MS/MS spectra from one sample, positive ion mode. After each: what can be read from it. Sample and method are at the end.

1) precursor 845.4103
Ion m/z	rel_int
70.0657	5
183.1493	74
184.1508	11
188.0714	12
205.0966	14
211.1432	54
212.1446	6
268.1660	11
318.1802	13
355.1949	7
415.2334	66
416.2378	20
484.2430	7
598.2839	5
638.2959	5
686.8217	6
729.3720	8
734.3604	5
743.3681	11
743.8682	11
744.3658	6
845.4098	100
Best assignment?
Not annotated. RT = 254 s

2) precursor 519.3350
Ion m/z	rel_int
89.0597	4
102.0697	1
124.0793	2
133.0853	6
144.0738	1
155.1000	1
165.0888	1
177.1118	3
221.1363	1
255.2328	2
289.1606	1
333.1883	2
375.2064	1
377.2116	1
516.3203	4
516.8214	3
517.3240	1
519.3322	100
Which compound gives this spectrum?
Unassigned. RT = 481 s

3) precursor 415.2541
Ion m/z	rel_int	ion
87.0444	5	C4H7O2+
89.0604	100	C4H9O2+
90.0638	4
107.0710	6	C4H11O3+
133.0860	96	C6H13O3+
134.0900	5
177.1122	27	C8H17O4+
202.1068	9
216.1243	4
255.0645	18
What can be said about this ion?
Formula C18H38O10, ion [M+H]+. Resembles Nonaethylene glycol (OCCOCCOCCOCCOCCOCCOCCOCCOCCO) but not peak for peak; possibly an isomer. RT = 209 s

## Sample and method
Source given for the study: food metagenome
Instrument: maXis
Study design: Untargeted LC-MS/MS metabolomics of non-fermented liquid foods and beverages such as sauces, juices, milks and sodas, from the Global FoodOmics project. Samples are ethanol extracts of diverse food items, with blanks and a standard mix as controls.
Material: Infant_formula_NFS
Method: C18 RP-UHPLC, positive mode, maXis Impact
Extract: ethanol
Project: GFOP - Food - Plate8 normalLQ
Accession: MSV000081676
